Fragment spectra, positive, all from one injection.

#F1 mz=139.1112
VS (over 50%): 83.0496 [C5H7O+ loss of C4H8], 121.1009 [C9H13+ loss of H2O], 139.1116 [C9H15O+ (precursor)] | S (15 to 50%): 69.0705 [C5H9+ loss of C4H6O], 79.0546 [C6H7+ loss of C3H8O], 81.0702 [C6H9+ loss of C3H6O], 93.0701 [C7H9+ loss of C2H6O], 95.0857 [C7H11+ loss of C2H4O], 97.0650 [C6H9O+ loss of C3H6], 98.9615, 98.9844, 116.9716 | M (4 to 15%): 79.9329, 111.0443, 111.0809 [C7H11O+ loss of C2H4], 121.0393 | W (up to 4%): 90.0247
What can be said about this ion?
Composition C9H15O+; not identified further. Elutes at 572 s.
Ranked candidates for C9H14O [M+H]+: 2,4-Nonadienal, CCCCC=CC=CC=O 15%; Isophorone, CC1=CC(=O)CC(C)(C)C1 10%; CC(C)C1C=CC(=O)CC1 4%; other 71%

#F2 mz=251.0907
VS (over 50%): 233.0803 [C13H13O4+ loss of H2O], 251.0908 [C13H15O5+ (precursor)] | S (15 to 50%): 149.0231 [C8H5O3+ loss of C5H10O2] | M (4 to 15%): 59.0498 [C3H7O+ loss of C10H8O4], 234.0839 | W (up to 4%): 81.0702, 98.9844
Best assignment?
C13H15O5+; most likely C13H14O5 as [M+H]+. No structure assigned. Elutes at 574 s.
Ranked candidates for C13H14O5 [M+H]+: Citrinin, CC1=c2c(C)c(O)c(C(=O)O)c(O)c2=COC1C 29%; 4-(1,3-benzodioxol-5-yl)-3,3-dimethyl-4-oxobutanoic acid, CC(C)(CC(=O)O)C(=O)c1ccc2c(c1)OCO2 5%; 4-(1,3-benzodioxol-5-yl)-2,3-dimethyl-4-oxobutanoic acid, CC(C(=O)O)C(C)C(=O)c1ccc2c(c1)OCO2 5%; 4-(1,3-benzodioxol-5-yl)-2,2-dimethyl-4-oxobutanoic acid, CC(C)(CC(=O)c1ccc2c(c1)OCO2)C(=O)O 5%; other 56%

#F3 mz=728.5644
VS (over 50%): 276.2677 [C19H34N+] | M (4 to 15%): 56.0501 [C3H6N+], 60.0450 [C2H6NO+], 79.0546 [C6H7+], 95.0859 [C7H11+], 96.0808 [C6H10N+], 105.0702 [C8H9+], 133.1010 [C10H13+], 135.1167 [C10H15+], 259.2412 [C19H31+], 272.2578 [C16H34NO2+], 277.2718, 294.2781 [C19H36NO+] | W (up to 4%): 81.0703, 108.0808, 119.0857, 147.1168, 184.0733
Which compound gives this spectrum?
Lipid HexCer 35:2;O3 (C41H77NO9, [M+H]+); chains and positions are not fixed. Elutes at 580 s.

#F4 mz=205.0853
VS (over 50%): 149.0230 [C8H5O3+ loss of C4H8] | S (15 to 50%): 87.0444 [C4H7O2+ loss of C8H6O] | M (4 to 15%): 57.0705 [C4H9+ loss of C8H4O3], 83.0497 [C5H7O+ loss of C7H6O2], 107.0859 [C8H11+ loss of C4H2O3], 150.0266 | W (up to 4%): 145.9557
Annotation?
Composition C12H13O3+; not identified further. Elutes at 581 s.

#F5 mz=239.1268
VS (over 50%): 105.0336 [C7H5O+ loss of C6H14O3], 163.0750 [C10H11O2+ loss of C3H8O2] | S (15 to 50%): 59.0498 [C3H7O+ loss of C10H12O3], 103.0756 [C5H11O2+ loss of C8H8O2] | M (4 to 15%): 89.0602 [C4H9O2+ loss of C9H10O2], 106.0371, 164.0780 | W (up to 4%): 69.0702, 81.0702, 89.1158, 108.0115, 123.0800, 125.1051, 149.0598, 195.1251, 214.0677
What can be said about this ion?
C13H19O4+; most likely C13H18O4 as [M+H]+. No structure assigned. Elutes at 582 s.
Ranked candidates for C13H18O4 [M+H]+: 2-[2-(2-methoxyethoxy)ethoxy]-1-phenylethanone, COCCOCCOCC(=O)c1ccccc1 14%; 1-(2-hydroxypropoxy)propan-2-yl benzoate, CC(O)COCC(C)OC(=O)c1ccccc1 9%; other 77%

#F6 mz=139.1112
VS (over 50%): 83.0495 [C5H7O+ loss of C4H8], 93.0702 [C7H9+ loss of C2H6O], 139.1114 [C9H15O+ (precursor)] | S (15 to 50%): 69.0705 [C5H9+ loss of C4H6O], 79.0546 [C6H7+ loss of C3H8O], 95.0857 [C7H11+ loss of C2H4O], 97.0649 [C6H9O+ loss of C3H6], 98.9616, 116.9719, 121.1009 [C9H13+ loss of H2O] | M (4 to 15%): 55.0548 [C4H7+ loss of C5H8O], 57.9353, 69.0338 [C4H5O+ loss of C5H10], 81.0702 [C6H9+ loss of C3H6O], 98.9843, 117.1050, 121.0398
What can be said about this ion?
Composition C9H15O+; not identified further. Elutes at 582 s.
Ranked candidates for C9H14O [M+H]+: 2,4-Nonadienal, CCCCC=CC=CC=O 15%; Isophorone, CC1=CC(=O)CC(C)(C)C1 10%; CC(C)C1C=CC(=O)CC1 4%; other 71%

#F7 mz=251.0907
VS (over 50%): 233.0802 [C13H13O4+ loss of H2O], 251.0906 [C13H15O5+ (precursor)] | S (15 to 50%): 59.0498 [C3H7O+ loss of C10H8O4], 149.0228 [C8H5O3+ loss of C5H10O2] | M (4 to 15%): 234.0836 | W (up to 4%): 81.0699, 98.9843, 101.0597 [C5H9O2+ loss of C8H6O3], 107.0854, 150.0263, 162.0990, 177.0542, 191.1803
What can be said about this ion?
C13H15O5+; most likely C13H14O5 as [M+H]+. No structure assigned. Elutes at 584 s.
Ranked candidates for C13H14O5 [M+H]+: Citrinin, CC1=c2c(C)c(O)c(C(=O)O)c(O)c2=COC1C 29%; 4-(1,3-benzodioxol-5-yl)-3,3-dimethyl-4-oxobutanoic acid, CC(C)(CC(=O)O)C(=O)c1ccc2c(c1)OCO2 5%; 4-(1,3-benzodioxol-5-yl)-2,3-dimethyl-4-oxobutanoic acid, CC(C(=O)O)C(C)C(=O)c1ccc2c(c1)OCO2 5%; 4-(1,3-benzodioxol-5-yl)-2,2-dimethyl-4-oxobutanoic acid, CC(C)(CC(=O)c1ccc2c(c1)OCO2)C(=O)O 5%; other 56%

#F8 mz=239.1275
VS (over 50%): 105.0336 [C7H5O+ loss of C6H14O3], 163.0748 [C10H11O2+ loss of C3H8O2] | S (15 to 50%): 59.0498 [C3H7O+ loss of C10H12O3], 103.0757 [C5H11O2+ loss of C8H8O2] | M (4 to 15%): 89.0600 [C4H9O2+ loss of C9H10O2], 149.0227 | W (up to 4%): 72.9209, 91.0549, 119.0852, 121.1019, 123.0797, 133.0870, 136.1357, 235.9461
Best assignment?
C13H19O4+; most likely C13H18O4 as [M+H]+. No structure assigned. Elutes at 593 s.
Ranked candidates for C13H18O4 [M+H]+: 2-[2-(2-methoxyethoxy)ethoxy]-1-phenylethanone, COCCOCCOCC(=O)c1ccccc1 14%; 1-(2-hydroxypropoxy)propan-2-yl benzoate, CC(O)COCC(C)OC(=O)c1ccccc1 9%; other 77%

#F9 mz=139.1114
VS (over 50%): 83.0495 [C5H7O+ loss of C4H8], 93.0701 [C7H9+ loss of C2H6O] | S (15 to 50%): 69.0704 [C5H9+ loss of C4H6O], 79.0546 [C6H7+ loss of C3H8O], 81.0703 [C6H9+ loss of C3H6O], 95.0860 [C7H11+ loss of C2H4O], 97.0651 [C6H9O+ loss of C3H6], 98.9616, 116.9720, 121.1012 [C9H13+ loss of H2O], 139.1112 [C9H15O+ (precursor)] | M (4 to 15%): 69.0340 [C4H5O+ loss of C5H10], 81.9342, 98.9839, 121.0284, 121.0393 | W (up to 4%): 55.0185
What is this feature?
Composition C9H15O+; not identified further. Elutes at 593 s.
Ranked candidates for C9H14O [M+H]+: 2,4-Nonadienal, CCCCC=CC=CC=O 15%; Isophorone, CC1=CC(=O)CC(C)(C)C1 10%; CC(C)C1C=CC(=O)CC1 4%; other 71%

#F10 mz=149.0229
VS (over 50%): 149.0229 [C8H5O3+ (precursor)] | S (15 to 50%): 121.0283 [C7H5O2+ loss of CO] | M (4 to 15%): 59.0498, 73.0653 | W (up to 4%): 65.0392 [C5H5+ loss of C3O3], 87.0443, 93.0336 [C6H5O+ loss of C2O2], 105.0334 [C7H5O+ loss of CO2], 111.0439, 122.0318
Annotation?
Composition C8H5O3+; not identified further. Elutes at 599 s.

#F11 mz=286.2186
VS (over 50%): 69.0704 [C5H9+], 75.0265 [C3H7S+] | S (15 to 50%): 57.0705 [C4H9+], 93.0370 [C3H9OS+ loss of C13H23N], 111.1169 [C8H15+ loss of C8H17NOS], 191.1802 [C14H23+ loss of C2H9NOS], 209.1892 [C14H25O+ loss of C2H7NS], 286.2187 [C16H32NOS+ (precursor)] | M (4 to 15%): 67.0549 [C5H7+], 71.0864 [C5H11+], 85.0651 [C5H9O+], 95.0858 [C7H11+ loss of C9H21NOS], 109.1015 [C8H13+ loss of C8H19NOS], 135.1162 [C10H15+ loss of C6H17NOS], 150.1702, 242.2296, 256.0202, 260.2402
Annotation?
Formula only (level 4): ion C16H32NOS+; adduct uncertain. Elutes at 602 s.

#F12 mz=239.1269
VS (over 50%): 59.0498 [C3H7O+ loss of C10H12O3], 105.0336 [C7H5O+ loss of C6H14O3], 163.0749 [C10H11O2+ loss of C3H8O2] | S (15 to 50%): 103.0754 [C5H11O2+ loss of C8H8O2] | M (4 to 15%): 89.0600 [C4H9O2+ loss of C9H10O2], 91.0546 [C7H7+ loss of C6H12O4], 149.0238, 149.0597 [C9H9O2+ loss of C4H10O2], 164.0785 | W (up to 4%): 150.8570
Identity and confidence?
C13H19O4+; most likely C13H18O4 as [M+H]+. No structure assigned. Elutes at 604 s.
Ranked candidates for C13H18O4 [M+H]+: 2-[2-(2-methoxyethoxy)ethoxy]-1-phenylethanone, COCCOCCOCC(=O)c1ccccc1 14%; 1-(2-hydroxypropoxy)propan-2-yl benzoate, CC(O)COCC(C)OC(=O)c1ccccc1 9%; other 77%

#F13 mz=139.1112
VS (over 50%): 83.0496 [C5H7O+ loss of C4H8], 93.0700 [C7H9+ loss of C2H6O] | S (15 to 50%): 69.0705 [C5H9+ loss of C4H6O], 81.0702 [C6H9+ loss of C3H6O], 95.0858 [C7H11+ loss of C2H4O], 97.0650 [C6H9O+ loss of C3H6], 98.9617, 116.9719, 121.1012 [C9H13+ loss of H2O], 139.1114 [C9H15O+ (precursor)] | M (4 to 15%): 51.0529, 69.0340 [C4H5O+ loss of C5H10], 79.0548 [C6H7+ loss of C3H8O], 90.0248, 98.9844, 121.0280
Which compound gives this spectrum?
Composition C9H15O+; not identified further. Elutes at 604 s.
Ranked candidates for C9H14O [M+H]+: 2,4-Nonadienal, CCCCC=CC=CC=O 15%; Isophorone, CC1=CC(=O)CC(C)(C)C1 10%; CC(C)C1C=CC(=O)CC1 4%; other 71%

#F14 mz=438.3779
VS (over 50%): 89.0600, 133.0857 | S (15 to 50%): 57.0706 [C4H9+], 71.0861 [C5H11+], 239.1492 [C10H23O6+ loss of C13H29N] | M (4 to 15%): 67.9596, 85.1016 [C6H13+], 90.0261, 123.0259, 349.9197, 397.2845
Annotation?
C23H52NO6+; most likely C23H48O6 as [M+NH4]+. No structure assigned. Elutes at 610 s.
Ranked candidates for C23H48O6 [M+NH4]+: 2-[2-[2-[2-(2-tridecoxyethoxy)ethoxy]ethoxy]ethoxy]ethanol, CCCCCCCCCCCCCOCCOCCOCCOCCOCCO 30%; other 70%

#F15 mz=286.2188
VS (over 50%): 75.0266 [C3H7S+] | S (15 to 50%): 69.0705 [C5H9+], 93.0369 [C3H9OS+ loss of C13H23N], 111.1170 [C8H15+ loss of C8H17NOS], 242.2288, 286.2206 [C16H32NOS+ (precursor)] | M (4 to 15%): 57.0341 [C3H5O+], 57.0706 [C4H9+], 63.0001, 71.0861 [C5H11+], 83.0858 [C6H11+], 88.0585, 95.0862 [C7H11+ loss of C9H21NOS], 109.1014 [C8H13+ loss of C8H19NOS], 148.8190, 159.1030
Identity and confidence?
Level 4: C16H32NOS+. Elutes at 613 s.

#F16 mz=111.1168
VS (over 50%): 69.0704 [C5H9+ loss of C3H6] | S (15 to 50%): 55.0548 [C4H7+ loss of C4H8], 88.0047, 97.0099 | M (4 to 15%): 72.9214, 81.8751, 83.0497, 83.0856 [C6H11+ loss of C2H4], 89.9457, 93.0705, 98.0071
Best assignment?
Composition C8H15+; not identified further. Elutes at 614 s.

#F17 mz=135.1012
VS (over 50%): 73.0653 [C4H9O+ loss of C2H6O2] | S (15 to 50%): 89.0601 [C4H9O2+ loss of C2H6O] | M (4 to 15%): 59.0499 [C3H7O+ loss of C3H8O2] | W (up to 4%): 74.0686, 117.0914
Identity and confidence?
Composition C6H15O3+; not identified further. Elutes at 614 s.

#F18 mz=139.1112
VS (over 50%): 83.0496 [C5H7O+ loss of C4H8], 93.0702 [C7H9+ loss of C2H6O], 121.1012 [C9H13+ loss of H2O], 139.1115 [C9H15O+ (precursor)] | S (15 to 50%): 69.0704 [C5H9+ loss of C4H6O], 79.0548 [C6H7+ loss of C3H8O], 81.0704 [C6H9+ loss of C3H6O], 95.0862 [C7H11+ loss of C2H4O], 97.0652 [C6H9O+ loss of C3H6], 98.9619, 116.9723 | M (4 to 15%): 50.0668, 69.0341 [C4H5O+ loss of C5H10], 85.1163, 94.0739, 98.9847, 111.0809 [C7H11O+ loss of C2H4], 113.9393
Annotation?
Composition C9H15O+; not identified further. Elutes at 615 s.

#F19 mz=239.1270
VS (over 50%): 105.0336 [C7H5O+ loss of C6H14O3], 163.0751 [C10H11O2+ loss of C3H8O2] | S (15 to 50%): 59.0499 [C3H7O+ loss of C10H12O3] | M (4 to 15%): 103.0756 [C5H11O2+ loss of C8H8O2], 145.1867 | W (up to 4%): 71.0595, 89.0604
Best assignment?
C13H19O4+; most likely C13H18O4 as [M+H]+. No structure assigned. Elutes at 615 s.
Ranked candidates for C13H18O4 [M+H]+: 2-[2-(2-methoxyethoxy)ethoxy]-1-phenylethanone, COCCOCCOCC(=O)c1ccccc1 14%; 1-(2-hydroxypropoxy)propan-2-yl benzoate, CC(O)COCC(C)OC(=O)c1ccccc1 9%; other 77%

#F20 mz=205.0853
VS (over 50%): 149.0229 [C8H5O3+ loss of C4H8] | S (15 to 50%): 87.0443 [C4H7O2+ loss of C8H6O] | M (4 to 15%): 57.0705 [C4H9+ loss of C8H4O3] | W (up to 4%): 59.0498, 95.0860, 109.1014, 121.1013
Identity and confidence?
Composition C12H13O3+; not identified further. Elutes at 623 s.

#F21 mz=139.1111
VS (over 50%): 83.0495 [C5H7O+ loss of C4H8], 93.0700 [C7H9+ loss of C2H6O], 139.1111 [C9H15O+ (precursor)] | S (15 to 50%): 69.0703 [C5H9+ loss of C4H6O], 81.0702 [C6H9+ loss of C3H6O], 98.9616, 116.9720, 121.1012 [C9H13+ loss of H2O] | M (4 to 15%): 62.8880, 72.9212, 75.0883, 79.0546 [C6H7+ loss of C3H8O], 80.9575, 88.1047, 95.0857 [C7H11+ loss of C2H4O], 97.0653 [C6H9O+ loss of C3H6], 121.0284
Which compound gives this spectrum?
Composition C9H15O+; not identified further. Elutes at 625 s.
Ranked candidates for C9H14O [M+H]+: 2,4-Nonadienal, CCCCC=CC=CC=O 15%; Isophorone, CC1=CC(=O)CC(C)(C)C1 10%; CC(C)C1C=CC(=O)CC1 4%; other 71%

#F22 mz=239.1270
VS (over 50%): 105.0337 [C7H5O+ loss of C6H14O3], 163.0753 [C10H11O2+ loss of C3H8O2] | S (15 to 50%): 59.0498 [C3H7O+ loss of C10H12O3] | M (4 to 15%): 91.0546 [C7H7+ loss of C6H12O4], 103.0754 [C5H11O2+ loss of C8H8O2], 148.8224, 149.0590 [C9H9O2+ loss of C4H10O2] | W (up to 4%): 58.0013, 63.9009, 81.0702, 94.0040, 129.8480
Annotation?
C13H19O4+; most likely C13H18O4 as [M+H]+. No structure assigned. Elutes at 625 s.
Ranked candidates for C13H18O4 [M+H]+: 2-[2-(2-methoxyethoxy)ethoxy]-1-phenylethanone, COCCOCCOCC(=O)c1ccccc1 14%; 1-(2-hydroxypropoxy)propan-2-yl benzoate, CC(O)COCC(C)OC(=O)c1ccccc1 9%; other 77%

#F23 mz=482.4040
VS (over 50%): 89.0600, 133.0856 | S (15 to 50%): 57.0704 [C4H9+], 71.0860 [C5H11+] | M (4 to 15%): 130.0652, 177.1124 | W (up to 4%): 53.9350, 67.0708, 70.8773, 85.1017, 207.0981
Identity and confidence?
C25H56NO7+; most likely C25H52O7 as [M+NH4]+. No structure assigned. Elutes at 626 s.
Ranked candidates for C25H52O7 [M+NH4]+: CCCCCCCCCCCCCOCCOCCOCCOCCOCCOCCO 30%; CC(C)CCCCCCCCCCOCCOCCOCCOCCOCCOCCO 11%; other 59%

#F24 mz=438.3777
VS (over 50%): 89.0600, 133.0858 | S (15 to 50%): 57.0705 [C4H9+], 239.1474 | M (4 to 15%): 71.0861 [C5H11+], 85.1018 [C6H13+], 99.8594, 128.0078, 234.1973, 340.3813, 426.8496 | W (up to 4%): 83.0319
Annotation?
C23H52NO6+; most likely C23H48O6 as [M+NH4]+. No structure assigned. Elutes at 631 s.
Ranked candidates for C23H48O6 [M+NH4]+: 2-[2-[2-[2-(2-tridecoxyethoxy)ethoxy]ethoxy]ethoxy]ethanol, CCCCCCCCCCCCCOCCOCCOCCOCCOCCO 30%; other 70%

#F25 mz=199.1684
VS (over 50%): 69.0704 [C5H9+ loss of C7H14O2], 74.0968, 111.1169 [C8H15+ loss of C4H8O2] | M (4 to 15%): 55.0548 [C4H7+ loss of C8H16O2], 100.0759, 117.9593, 128.9504, 135.9445, 158.1535 | W (up to 4%): 72.9180, 81.0701, 83.0861, 96.9612, 107.0850, 121.1007, 123.1167, 148.8216, 158.9611
What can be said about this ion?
C12H23O2+; most likely C12H22O2 as [M+H]+. No structure assigned. Elutes at 633 s.

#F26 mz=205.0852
VS (over 50%): 149.0229 [C8H5O3+ loss of C4H8] | S (15 to 50%): 87.0444 [C4H7O2+ loss of C8H6O] | M (4 to 15%): 57.0705 [C4H9+ loss of C8H4O3] | W (up to 4%): 73.9241, 79.9136, 79.9273, 109.1005, 150.0258
What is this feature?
Composition C12H13O3+; not identified further. Elutes at 634 s.

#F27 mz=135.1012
VS (over 50%): 73.0653 [C4H9O+ loss of C2H6O2] | S (15 to 50%): 89.0600 [C4H9O2+ loss of C2H6O] | M (4 to 15%): 59.0497 [C3H7O+ loss of C3H8O2] | W (up to 4%): 74.0688
Best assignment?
Composition C6H15O3+; not identified further. Elutes at 635 s.

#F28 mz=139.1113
VS (over 50%): 83.0495 [C5H7O+ loss of C4H8] | S (15 to 50%): 69.0704 [C5H9+ loss of C4H6O], 81.0704 [C6H9+ loss of C3H6O], 93.0703 [C7H9+ loss of C2H6O], 121.1011 [C9H13+ loss of H2O], 139.1116 [C9H15O+ (precursor)] | M (4 to 15%): 53.8978, 57.9355, 79.0545 [C6H7+ loss of C3H8O], 89.0600, 95.0859 [C7H11+ loss of C2H4O], 97.0652 [C6H9O+ loss of C3H6], 98.9615, 111.1172 [C8H15+ loss of CO], 116.9718, 117.0731, 120.0685, 135.0833
Annotation?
Composition C9H15O+; not identified further. Elutes at 636 s.
Ranked candidates for C9H14O [M+H]+: 2,4-Nonadienal, CCCCC=CC=CC=O 15%; Isophorone, CC1=CC(=O)CC(C)(C)C1 10%; CC(C)C1C=CC(=O)CC1 4%; other 71%

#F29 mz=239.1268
VS (over 50%): 59.0498 [C3H7O+ loss of C10H12O3], 105.0335 [C7H5O+ loss of C6H14O3], 163.0748 [C10H11O2+ loss of C3H8O2] | S (15 to 50%): 103.0753 [C5H11O2+ loss of C8H8O2] | M (4 to 15%): 89.0601 [C4H9O2+ loss of C9H10O2], 95.0859 [C7H11+ loss of C6H8O4], 97.0654 [C6H9O+ loss of C7H10O3], 131.9927 | W (up to 4%): 67.0544
Which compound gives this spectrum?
C13H19O4+; most likely C13H18O4 as [M+H]+. No structure assigned. Elutes at 636 s.
Ranked candidates for C13H18O4 [M+H]+: 2-[2-(2-methoxyethoxy)ethoxy]-1-phenylethanone, COCCOCCOCC(=O)c1ccccc1 14%; 1-(2-hydroxypropoxy)propan-2-yl benzoate, CC(O)COCC(C)OC(=O)c1ccccc1 9%; other 77%

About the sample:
Listed for the study as a whole: Bacteria, Fungi
Mass spectrometer: Q Exactive Plus
Run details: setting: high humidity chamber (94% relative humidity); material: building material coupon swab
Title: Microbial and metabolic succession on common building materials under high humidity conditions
Keywords: metabolomics, built environment
